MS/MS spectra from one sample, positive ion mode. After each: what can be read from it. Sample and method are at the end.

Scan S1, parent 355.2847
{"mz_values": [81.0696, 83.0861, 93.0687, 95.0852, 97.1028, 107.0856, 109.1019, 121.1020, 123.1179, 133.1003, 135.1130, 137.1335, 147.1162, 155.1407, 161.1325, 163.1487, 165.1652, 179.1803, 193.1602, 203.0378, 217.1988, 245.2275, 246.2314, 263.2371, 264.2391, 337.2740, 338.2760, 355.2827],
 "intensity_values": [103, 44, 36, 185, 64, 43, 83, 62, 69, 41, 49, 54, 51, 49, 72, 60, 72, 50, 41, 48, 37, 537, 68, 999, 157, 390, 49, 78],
 "ann": ["C6H9+", "C6H11+", "", "C7H11+", "", "C8H11+", "C8H13+", "C9H13+", "", "C10H13+", "", "", "C11H15+", "", "C12H17+", "C12H19+", "", "", "", "", "", "", "", "C18H31O+ (C3H8O3 lost)", "", "C21H37O3+ (H2O lost)", "", "C21H39O4+ (precursor)"]}
What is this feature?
[M+H]+ of MG 18:2, C21H38O4; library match, given at the level the spectrum supports. Compound class: monoacylglycerol. Retention time: 8.8 min.

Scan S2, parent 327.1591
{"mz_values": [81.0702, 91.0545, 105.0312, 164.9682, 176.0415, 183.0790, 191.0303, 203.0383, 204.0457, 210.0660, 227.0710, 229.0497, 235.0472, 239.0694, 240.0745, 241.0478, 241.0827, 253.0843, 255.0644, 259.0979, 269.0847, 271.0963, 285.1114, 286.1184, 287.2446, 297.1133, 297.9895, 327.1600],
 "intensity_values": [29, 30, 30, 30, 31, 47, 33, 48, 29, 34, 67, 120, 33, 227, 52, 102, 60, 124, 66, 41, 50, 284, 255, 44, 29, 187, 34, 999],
 "ann": ["C6H9+", "C7H7+", "", "", "", "", "", "", "", "", "C14H11O3+", "C13H9O4+ (C7H14 lost)", "", "C15H11O3+ (C5H12O lost)", "", "", "", "", "C15H11O4+ (C5H12 lost)", "", "", "C16H15O4+ (C4H8 lost)", "C17H17O4+ (C3H6 lost)", "C17H18O4+•", "", "C18H17O4+ (C2H6 lost)", "", ""]}
What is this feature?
Ion C20H23O4+, likely [M+H]+ of C20H22O4; structure open. (p = 0.91). Retention time: 8.9 min.
Candidates for C20H22O4 [M+H]+, with the chance of each: Dentatin, C=CC(C)(C)c1c2c(c(OC)c3ccc(=O)oc13)C=CC(C)(C)O2: 28% | C=CC(C)(C)c1c(OC)c2c(c3ccc(=O)oc13)OC(C)(C)C=C2: 17% | none of these: 55%

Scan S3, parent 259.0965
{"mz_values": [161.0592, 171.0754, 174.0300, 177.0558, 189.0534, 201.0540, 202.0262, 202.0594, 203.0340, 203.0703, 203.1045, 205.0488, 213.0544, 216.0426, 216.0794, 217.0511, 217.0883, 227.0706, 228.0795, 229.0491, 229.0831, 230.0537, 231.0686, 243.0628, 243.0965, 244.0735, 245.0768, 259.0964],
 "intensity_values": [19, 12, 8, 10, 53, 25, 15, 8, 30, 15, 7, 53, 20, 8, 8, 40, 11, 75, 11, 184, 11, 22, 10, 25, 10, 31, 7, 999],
 "ann": ["C10H9O2+ (C5H6O2 lost)", "", "", "", "", "C12H9O3+ (C3H6O lost)", "", "", "C11H7O4+ (C4H8 lost)", "C12H11O3+ (C3H4O lost)", "", "C11H9O4+ (C4H6 lost)", "C13H9O3+ (C2H6O lost)", "", "", "", "", "C14H11O3+ (CH4O lost)", "", "C13H9O4+ (C2H6 lost)", "", "", "", "", "", "C14H12O4+•", "", "C15H15O4+ (precursor)"]}
Annotation?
Composition C15H15O4+; not identified further. Likely class: Coumarins and derivatives. (p = 1.00). Retention time: 9.1 min.

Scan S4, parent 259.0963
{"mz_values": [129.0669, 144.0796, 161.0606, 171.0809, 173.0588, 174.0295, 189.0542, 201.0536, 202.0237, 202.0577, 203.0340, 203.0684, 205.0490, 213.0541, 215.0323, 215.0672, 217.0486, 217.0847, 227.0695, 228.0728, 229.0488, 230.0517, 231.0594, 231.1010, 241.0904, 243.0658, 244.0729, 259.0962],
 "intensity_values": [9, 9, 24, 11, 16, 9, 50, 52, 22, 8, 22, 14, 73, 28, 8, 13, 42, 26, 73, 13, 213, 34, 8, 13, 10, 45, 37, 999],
 "ann": ["", "", "", "C12H11O+ (C3H4O3 lost)", "C11H9O2+ (C4H6O2 lost)", "", "C11H9O3+ (C4H6O lost)", "C12H9O3+ (C3H6O lost)", "", "", "C11H7O4+ (C4H8 lost)", "", "C11H9O4+ (C4H6 lost)", "C13H9O3+ (C2H6O lost)", "", "", "C12H9O4+ (C3H6 lost)", "C13H13O3+ (C2H2O lost)", "C14H11O3+ (CH4O lost)", "", "C13H9O4+ (C2H6 lost)", "", "", "C14H15O3+ (CO lost)", "", "C14H11O4+ (CH4 lost)", "C14H12O4+•", "C15H15O4+ (precursor)"]}
What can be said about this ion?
Composition C15H15O4+; not identified further. Likely class: Coumarins and derivatives. (p = 1.00). Retention time: 9.1 min.

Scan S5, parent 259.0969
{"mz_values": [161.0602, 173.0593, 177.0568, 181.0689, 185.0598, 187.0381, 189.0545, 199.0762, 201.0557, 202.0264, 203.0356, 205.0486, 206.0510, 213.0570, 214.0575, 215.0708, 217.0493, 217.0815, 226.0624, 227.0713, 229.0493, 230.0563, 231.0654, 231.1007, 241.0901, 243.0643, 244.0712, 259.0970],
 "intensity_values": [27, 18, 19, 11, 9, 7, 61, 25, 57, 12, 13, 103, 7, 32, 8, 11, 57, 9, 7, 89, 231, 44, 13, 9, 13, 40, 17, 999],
 "ann": ["C10H9O2+ (C5H6O2 lost)", "C11H9O2+ (C4H6O2 lost)", "", "", "", "", "C11H9O3+ (C4H6O lost)", "", "", "", "", "C11H9O4+ (C4H6 lost)", "", "", "", "C13H11O3+ (C2H4O lost)", "C12H9O4+ (C3H6 lost)", "", "", "", "C13H9O4+ (C2H6 lost)", "C13H10O4+•", "C13H11O4+ (C2H4 lost)", "", "", "C14H11O4+ (CH4 lost)", "", "C15H15O4+ (precursor)"]}
Which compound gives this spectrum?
Ion C15H15O4+, likely [M+H]+ of C15H14O4; structure open. Likely class: Coumarins and derivatives. (p = 0.90). Retention time: 9.6 min.
Candidates for C15H14O4 [M+H]+, with the chance of each: Xanthoxyletin, COc1c2c(cc3oc(=O)ccc13)OC(C)(C)C=C2: 24% | 5-Methoxyseselin, COc1cc2c(c3oc(=O)ccc13)C=CC(C)(C)O2: 7% | none of these: 69%

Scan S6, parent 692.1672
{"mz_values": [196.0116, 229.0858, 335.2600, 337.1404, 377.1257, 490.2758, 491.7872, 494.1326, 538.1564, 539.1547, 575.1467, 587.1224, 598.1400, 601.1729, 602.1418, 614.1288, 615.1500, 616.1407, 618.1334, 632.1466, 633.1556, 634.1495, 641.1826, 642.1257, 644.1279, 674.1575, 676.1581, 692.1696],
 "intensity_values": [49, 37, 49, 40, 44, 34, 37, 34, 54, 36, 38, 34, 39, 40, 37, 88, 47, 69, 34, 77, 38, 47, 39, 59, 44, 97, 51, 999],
 "ann": ["", "", "C24H33N+•", "", "", "", "", "", "", "", "", "", "", "", "", "", "", "C26H29F2NO12P+ (CH4N2O2 lost)", "", "C25H29F2N3O12P+ (C2H4O2 lost)", "", "C26H31F2NO13P+ (CH2N2O lost)", "", "", "C25H28FN3O14P+ (C2H5F lost)", "C27H31F2N3O13P+ (H2O lost)", "", "C27H33F2N3O14P+ (precursor)"]}
Best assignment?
Level 4: C27H32F2N3O14P | [M+H]+. Retention time: 9.7 min.

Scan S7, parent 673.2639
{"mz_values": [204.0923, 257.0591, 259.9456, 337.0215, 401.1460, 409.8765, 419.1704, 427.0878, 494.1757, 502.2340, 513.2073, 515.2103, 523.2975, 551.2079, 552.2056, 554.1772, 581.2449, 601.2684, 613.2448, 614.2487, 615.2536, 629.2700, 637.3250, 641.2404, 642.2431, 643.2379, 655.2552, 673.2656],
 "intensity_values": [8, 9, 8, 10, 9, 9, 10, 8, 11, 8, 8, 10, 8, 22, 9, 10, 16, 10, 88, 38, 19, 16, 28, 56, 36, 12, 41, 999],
 "ann": ["", "", "", "", "", "", "", "", "", "", "", "", "", "", "", "", "", "", "C33H37F3N2O4P+ (C2H4O2 lost)", "", "C33H40F2NO6P+•", "", "", "C34H37F3N2O5P+ (CH4O lost)", "C34H38F3N2O5P+•", "", "C35H39F3N2O5P+ (H2O lost)", "C35H41F3N2O6P+ (precursor)"]}
Best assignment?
The ion is best explained as C35H41F3N2O6P+. Retention time: 9.9 min.

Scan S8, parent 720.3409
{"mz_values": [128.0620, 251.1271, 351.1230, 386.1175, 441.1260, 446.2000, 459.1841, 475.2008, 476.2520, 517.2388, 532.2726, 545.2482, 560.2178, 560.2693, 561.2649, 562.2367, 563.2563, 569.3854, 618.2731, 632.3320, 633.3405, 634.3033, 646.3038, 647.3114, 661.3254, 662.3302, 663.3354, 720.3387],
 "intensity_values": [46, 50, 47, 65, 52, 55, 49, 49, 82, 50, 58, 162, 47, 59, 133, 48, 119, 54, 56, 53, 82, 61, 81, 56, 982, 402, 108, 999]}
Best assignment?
Unassigned. Retention time: 10.0 min.

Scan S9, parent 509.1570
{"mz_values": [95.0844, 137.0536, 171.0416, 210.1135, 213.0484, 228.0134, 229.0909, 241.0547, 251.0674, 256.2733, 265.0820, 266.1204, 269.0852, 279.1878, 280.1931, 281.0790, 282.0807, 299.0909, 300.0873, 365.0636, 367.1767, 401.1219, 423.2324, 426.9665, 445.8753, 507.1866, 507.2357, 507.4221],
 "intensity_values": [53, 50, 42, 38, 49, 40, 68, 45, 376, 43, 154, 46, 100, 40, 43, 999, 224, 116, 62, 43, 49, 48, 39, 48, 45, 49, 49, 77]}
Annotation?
Unknown. Retention time: 10.2 min.

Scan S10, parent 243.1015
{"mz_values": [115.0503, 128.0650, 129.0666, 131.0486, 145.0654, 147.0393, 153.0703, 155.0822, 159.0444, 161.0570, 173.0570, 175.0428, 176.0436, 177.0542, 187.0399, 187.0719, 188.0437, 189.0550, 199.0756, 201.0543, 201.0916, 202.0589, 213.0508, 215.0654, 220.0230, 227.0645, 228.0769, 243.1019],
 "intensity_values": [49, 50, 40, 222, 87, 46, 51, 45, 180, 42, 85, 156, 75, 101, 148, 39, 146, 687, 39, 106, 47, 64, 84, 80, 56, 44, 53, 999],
 "ann": ["", "", "", "C9H7O+", "C10H9O+ (C5H6O2 lost)", "", "C12H9+ (C3H6O3 lost)", "", "C10H7O2+ (C5H8O lost)", "", "", "", "", "C10H9O3+ (C5H6 lost)", "", "", "", "C11H9O3+ (C4H6 lost)", "C13H11O2+ (C2H4O lost)", "C12H9O3+ (C3H6 lost)", "C13H13O2+ (C2H2O lost)", "", "", "", "", "", "", "C15H15O3+ (precursor)"]}
Identity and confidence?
Composition C15H15O3+; not identified further. Likely class: Coumarins and derivatives. (p = 1.00). Retention time: 10.2 min.

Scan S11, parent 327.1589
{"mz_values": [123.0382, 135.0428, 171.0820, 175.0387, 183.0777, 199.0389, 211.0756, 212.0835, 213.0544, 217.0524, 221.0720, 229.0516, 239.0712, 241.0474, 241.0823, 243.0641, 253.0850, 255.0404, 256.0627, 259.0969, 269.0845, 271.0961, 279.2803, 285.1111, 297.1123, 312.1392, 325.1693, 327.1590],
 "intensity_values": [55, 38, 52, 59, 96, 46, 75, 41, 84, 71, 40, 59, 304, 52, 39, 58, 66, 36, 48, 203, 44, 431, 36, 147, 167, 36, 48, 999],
 "ann": ["", "", "", "C10H7O3+", "", "C12H7O3+", "C14H11O2+", "", "C13H9O3+", "", "", "", "C15H11O3+ (C5H12O lost)", "", "", "C14H11O4+ (C6H12 lost)", "C16H13O3+ (C4H10O lost)", "", "", "C15H15O4+ (C5H8 lost)", "", "C16H15O4+ (C4H8 lost)", "", "C17H17O4+ (C3H6 lost)", "C18H17O4+ (C2H6 lost)", "", "", "C20H23O4+ (precursor)"]}
Best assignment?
Ion C20H23O4+, likely [M+H]+ of C20H22O4; structure open. (p = 0.94). Retention time: 10.3 min.
Candidates for C20H22O4 [M+H]+, with the chance of each: Dentatin, C=CC(C)(C)c1c2c(c(OC)c3ccc(=O)oc13)C=CC(C)(C)O2: 29% | C=CC(C)(C)c1c(OC)c2c(c3ccc(=O)oc13)OC(C)(C)C=C2: 17% | none of these: 54%

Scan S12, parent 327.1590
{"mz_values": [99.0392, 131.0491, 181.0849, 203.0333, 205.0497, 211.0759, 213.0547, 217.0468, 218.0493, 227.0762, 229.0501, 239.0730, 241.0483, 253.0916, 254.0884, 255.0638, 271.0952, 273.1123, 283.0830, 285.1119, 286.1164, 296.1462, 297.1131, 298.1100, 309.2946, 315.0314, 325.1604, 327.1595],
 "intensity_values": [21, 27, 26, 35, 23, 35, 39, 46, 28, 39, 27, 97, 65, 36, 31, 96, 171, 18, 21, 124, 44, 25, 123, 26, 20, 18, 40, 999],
 "ann": ["", "C9H7O+", "C10H13O3+", "C11H7O4+", "C11H9O4+", "C14H11O2+", "C13H9O3+", "", "", "", "C13H9O4+ (C7H14 lost)", "", "C14H9O4+ (C6H14 lost)", "", "", "C15H11O4+ (C5H12 lost)", "C16H15O4+ (C4H8 lost)", "C16H17O4+ (C4H6 lost)", "", "C17H17O4+ (C3H6 lost)", "", "", "C18H17O4+ (C2H6 lost)", "", "", "", "", "C20H23O4+ (precursor)"]}
What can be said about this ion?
Ion C20H23O4+, likely [M+H]+ of C20H22O4; structure open. (p = 0.93). Retention time: 10.3 min.
Candidates for C20H22O4 [M+H]+, with the chance of each: Dentatin, C=CC(C)(C)c1c2c(c(OC)c3ccc(=O)oc13)C=CC(C)(C)O2: 29% | C=CC(C)(C)c1c(OC)c2c(c3ccc(=O)oc13)OC(C)(C)C=C2: 17% | none of these: 54%

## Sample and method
Organism or sample type: Citrus sinensis
Instrument: maXis 4G
Preparation in this study: Leaves extracted with ethanol; LC-MS on a maXis 4G QTOF mass spectrometer.
Material: leaf
Extract: ethanol
Method: maXis 4G LC-MS
Data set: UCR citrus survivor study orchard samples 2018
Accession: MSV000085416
